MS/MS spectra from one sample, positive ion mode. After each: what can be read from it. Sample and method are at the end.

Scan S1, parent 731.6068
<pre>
184.0740(100) C5H15NO4P+
731.6082(26) precursor
185.0776(6)
125.0000(4) C2H6O4P+
</pre>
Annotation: Ion formula C41H84N2O6P+; adduct and structure open. Likely class: Sphingolipids. Confidence 1.00. Retention time: 555 s.

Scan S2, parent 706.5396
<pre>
184.0740(100) C5H15NO4P+
706.5395(27) precursor
563.5379(17)
704.5638(13)
564.5433(9)
185.0765(7)
703.5661(6)
125.0008(5) C2H6O4P+
97.1032(2)
</pre>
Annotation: phosphatidylcholine; PC 30:0; C38H76NO8P; [M+H]+. Sum composition; the individual chains are not resolved. Retention time: 740 s.

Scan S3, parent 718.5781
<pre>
184.0748(100) C5H15NO4P+
718.5708(23) precursor
264.2732(11)
185.0803(5)
698.5641(3)
265.2788(3)
699.5636(2)
</pre>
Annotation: [M+H]+ of PC O-32:1, C40H80NO7P (rule-based lipid annotation). Retention time: 750 s.

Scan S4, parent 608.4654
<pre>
608.4647(100) precursor
184.0751(72)
104.1081(21) C5H14NO+
425.3996(8) C27H53O3+ (loss of C5H14NO4P)
590.4548(8) C32H65NO6P+ (loss of H2O)
124.9996(8) C2H6O4P+
105.1142(2)
426.4071(2)
133.0887(2)
185.0795(2)
606.4379(2)
</pre>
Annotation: Fragments are those of a lysophosphatidylcholine. Mass fits LPC 24:0, C32H66NO7P, as [M+H]+. Branching and the place of the chain on the backbone are not determined. Retention time: 732 s.

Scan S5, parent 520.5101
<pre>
264.2700(100) C18H34N+
520.5109(66) precursor
282.2812(15) C18H36NO+
265.2741(14)
252.2693(13) C17H34N+
502.5057(6)
253.2720(4)
283.2838(3)
490.5085(2)
184.0757(2)
284.2557(2)
</pre>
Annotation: Head-group and chain ions give ceramide: Cer 18:1;O2/16:0, C34H67NO3, [M+H-H2O]+. Retention time: 760 s.

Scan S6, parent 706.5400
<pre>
184.0741(100) C5H15NO4P+
706.5405(39) precursor
563.5408(19) C37H71O3+ (loss of CH6NO5P)
704.5613(14)
564.5444(8)
703.5609(6)
185.0783(6)
125.0011(5) C2H6O4P+
339.2845(3)
607.3842(2)
340.2892(2)
</pre>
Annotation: PC 30:0, C38H76NO8P, [M+H]+; phosphatidylcholine by its class-specific fragments. Retention time: 739 s.

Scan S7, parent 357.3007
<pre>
265.2534(100) C18H33O+ (loss of C3H8O3)
339.2916(51) C21H39O3+ (loss of H2O)
247.2416(39)
357.2997(32) precursor
266.2568(20)
135.1161(18)
340.2922(14)
97.1023(12) C7H13+
95.0859(11) C7H11+
83.0860(10) C6H11+
121.1015(10) C9H13+
283.2616(9)
123.1177(9) C9H15+
165.1650(8) C12H21+ (loss of C9H20O4)
109.1023(8) C8H13+
149.1333(7) C11H17+
339.2535(6)
248.2477(5)
107.0869(4) C8H11+
337.2015(4)
177.1626(4)
137.1318(4)
155.0374(4)
111.1174(3) C8H15+
93.0697(3) C7H9+
81.0719(3)
125.0957(3) C8H13O+
97.0684(3)
151.1528(3)
341.2964(3)
122.1032(3)
163.1502(3)
171.1417(3)
355.2899(3)
191.1740(2)
264.2698(2)
</pre>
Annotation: MG 18:1, C21H40O4, [M+H]+ (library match). (monoacylglycerol). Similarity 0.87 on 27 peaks. Retention time: 615 s.

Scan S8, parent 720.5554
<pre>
184.0739(100) C5H15NO4P+
720.5516(23)
185.0787(6)
124.9999(4) C2H6O4P+
717.5591(4)
577.5197(3)
</pre>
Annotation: Fragments are those of a phosphatidylcholine. Mass fits PC 31:0, C39H78NO8P, as [M+H]+. Retention time: 632 s.

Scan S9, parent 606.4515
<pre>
606.4485(100) precursor
184.0749(70) C5H15NO4P+
423.3839(24) C27H51O3+ (loss of C5H14NO4P)
104.1071(17) C5H14NO+
604.3667(7)
155.0115(6) C3H8O5P+
88.0403(6) C3H6NO2+
588.4343(5)
590.3744(5)
424.3869(5)
589.4370(4)
349.3534(4)
603.4060(4)
125.0009(3) C2H6O4P+
604.4252(3)
166.0571(3)
258.1143(3)
517.3301(2)
518.3147(2)
397.3612(2)
476.2182(2)
106.0520(2)
436.3807(2)
91.9636(2)
173.0206(2)
77.0608(2)
140.1455(2)
260.0577(2)
105.1124(2)
520.3906(2)
228.0976(2)
599.0189(2)
321.1714(2)
95.0855(2)
390.3647(2)
108.0528(2)
</pre>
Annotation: Lipid: LPC 24:1 (C32H64NO7P, [M+H]+). Retention time: 660 s.

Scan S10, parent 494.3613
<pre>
494.3609(100) precursor
322.3474(39) C22H44N+ (loss of C3H9O6P)
323.3520(10)
340.3588(10) C22H46NO+ (loss of C3H7O5P)
476.3505(4) C25H51NO5P+ (loss of H2O)
184.0740(4)
155.0095(3)
420.3233(2) C22H47NO4P+ (loss of C3H6O2)
198.0532(1) C5H13NO5P+
324.3532(1)
478.3589(1)
477.3473(1)
142.0282(1)
453.3324(1)
435.2852(1)
169.0310(1)
451.3238(1)
341.3563(1)
</pre>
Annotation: Lipid LPE O-20:1 (C25H52NO6P, [M+H]+), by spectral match. Double-bond position and branching are not determined. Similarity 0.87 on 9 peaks. Retention time: 601 s.

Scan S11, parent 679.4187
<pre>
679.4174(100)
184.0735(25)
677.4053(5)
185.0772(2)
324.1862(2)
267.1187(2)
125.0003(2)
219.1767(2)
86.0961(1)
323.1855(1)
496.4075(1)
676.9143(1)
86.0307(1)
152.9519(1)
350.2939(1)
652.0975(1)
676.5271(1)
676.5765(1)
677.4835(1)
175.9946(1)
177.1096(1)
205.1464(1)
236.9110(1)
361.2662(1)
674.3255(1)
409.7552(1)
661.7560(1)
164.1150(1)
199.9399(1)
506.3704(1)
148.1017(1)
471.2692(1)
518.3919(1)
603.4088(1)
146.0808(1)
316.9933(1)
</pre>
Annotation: No annotation. Retention time: 622 s.

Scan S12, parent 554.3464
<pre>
369.3384(100) C23H45O3+ (loss of C3H8NO6P)
554.3447(48) precursor
370.3402(25)
536.3330(16)
106.0511(15) C3H8NO3+
449.3025(14) C23H46O6P+ (loss of C3H7NO3)
88.0390(12) C3H6NO2+
382.3313(11) C23H44NO3+ (loss of C3H9O6P)
155.0113(11) C3H8O5P+
552.4059(10)
173.0219(10) C3H10O6P+
184.0744(7) C5H15NO4P+
537.3430(7)
104.1077(4) C5H14NO+
450.3106(4)
260.0549(4)
383.3375(4)
336.3257(3)
371.3449(3)
295.2980(3)
98.9849(3)
186.0166(2)
</pre>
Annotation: Lipid LPS 20:0 (C26H52NO9P, [M+H]+); chains and positions are not fixed. Confidence 0.93. Retention time: 591 s.

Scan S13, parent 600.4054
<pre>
600.4037(100) precursor
184.0733(74) C5H15NO4P+
104.1077(28) C5H14NO+
598.4029(13)
341.3101(11) C24H39N+•
584.3270(9)
86.0977(8) C5H12N+
582.3932(7) C32H57NO6P+ (loss of H2O)
104.0717(6) C4H10NO2+
271.0481(6)
125.0005(6) C2H6O4P+
386.1983(6)
85.1037(5)
479.0975(5)
270.3154(5) C18H40N+
303.2349(5)
506.3753(5)
201.9835(5)
516.7710(5)
569.1701(5)
119.0867(5) C9H11+
505.3282(5)
127.0761(4) C7H11O2+
163.1062(4)
271.3208(4)
327.2202(4)
334.1391(4)
469.2924(4)
103.0440(4)
133.0834(4)
313.1936(4) C17H30O3P+
166.0626(4) C5H13NO3P+
241.1464(4)
291.2311(4)
350.3217(4)
417.3335(4)
</pre>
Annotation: LPC 24:4, C32H58NO7P, [M+H]+; lysophosphatidylcholine by its class-specific fragments. Retention time: 556 s.

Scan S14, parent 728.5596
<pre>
184.0738(100) C5H15NO4P+
339.2909(96) C21H39O3+
685.4365(77)
728.5593(56) precursor
686.4419(46)
204.0891(32)
264.2684(29) C18H34N+
390.2777(26) C20H41NO4P+
340.2933(18)
725.5263(15)
587.5380(13)
186.0788(12)
407.1660(11)
726.5325(10)
362.2770(10)
144.0680(8)
361.2771(8)
138.0553(8) C7H8NO2+
292.2975(8)
125.0007(8) C2H6O4P+
265.2598(8)
126.0550(7) C6H8NO2+
687.4365(7)
548.5411(7) C36H70NO2+ (loss of C5H9O5P)
462.3029(6)
588.5453(6)
554.5166(5) C34H68NO4+ (loss of C7H11O3P)
391.2760(5)
282.2841(5)
305.2814(4)
464.3213(4)
95.0875(4)
185.0801(4)
585.5096(4)
164.0076(4)
392.3011(4)
</pre>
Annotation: Ion formula C41H79NO7P+; adduct and structure open. Likely class: Glycerophospholipids. Confidence 0.94. Retention time: 717 s.

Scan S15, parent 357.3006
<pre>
265.2535(100) C18H33O+ (loss of C3H8O3)
339.2918(44) C21H39O3+ (loss of H2O)
247.2422(29) C18H31+ (loss of C3H10O4)
357.3001(25) precursor
266.2563(16)
340.2933(14)
135.1180(13) C10H15+
283.2651(11) C18H35O2+ (loss of C3H6O2)
109.1025(9) C8H13+
149.1330(8) C11H17+
95.0864(8) C7H11+
83.0864(7) C6H11+
97.1020(7) C7H13+
121.1008(6) C9H13+
248.2506(6)
123.1175(5) C9H15+
81.0704(5) C6H9+
163.1480(5) C12H19+ (loss of C9H22O4)
284.2734(4)
111.1142(3)
93.0714(3)
107.0863(3) C8H11+
151.1515(3)
97.0684(2)
267.2592(2)
179.1777(2)
</pre>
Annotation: [M+H]+ of C21H40O4. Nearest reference: MG 18:1; the fit is partial. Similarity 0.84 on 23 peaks. Retention time: 614 s.

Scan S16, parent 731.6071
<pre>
184.0744(100) C5H15NO4P+
731.6018(15) precursor
339.2907(7) C21H39O3+
728.4946(6)
185.0770(6)
728.5586(5)
125.0007(5) C2H6O4P+
</pre>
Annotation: Fragments are those of a sphingomyelin. Mass fits SM 36:1;O2, C41H83N2O6P, as [M+H]+. Retention time: 703 s.

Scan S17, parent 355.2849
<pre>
263.2364(100)
355.2827(48) precursor
245.2281(43) C18H29+ (loss of C3H10O4)
337.2751(31) C21H37O3+ (loss of H2O)
81.0713(18)
264.2410(16)
109.1016(16) C8H13+
95.0857(14) C7H11+
161.1323(13) C12H17+ (loss of C9H22O4)
123.1179(9) C9H15+
121.1023(7) C9H13+
163.1485(7) C12H19+ (loss of C9H20O4)
133.1006(7)
246.2304(7)
179.1814(7)
147.1175(7) C11H15+
165.1620(6)
111.1198(5)
175.1457(5)
338.2794(5)
107.0896(5)
265.2511(5)
149.1323(5) C11H17+
137.1339(4) C10H17+
93.0716(4)
263.2013(4)
83.0865(4) C6H11+
151.1470(3)
119.0869(3) C9H11+
179.1434(3) C12H19O+ (loss of C9H20O3)
124.1230(3)
127.1136(3)
85.1011(3) C6H13+
97.0648(3) C6H9O+
135.1182(3) C10H15+
141.1290(3)
</pre>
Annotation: MG 18:2, C21H38O4, [M+H]+ (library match). (monoacylglycerol). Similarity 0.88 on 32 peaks. Retention time: 577 s.

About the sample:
Organism or sample type: Mus musculus
MS platform: Bruker impact HD (Q-TOF)
Material: colon
Time: embryonic day 17.5
Project: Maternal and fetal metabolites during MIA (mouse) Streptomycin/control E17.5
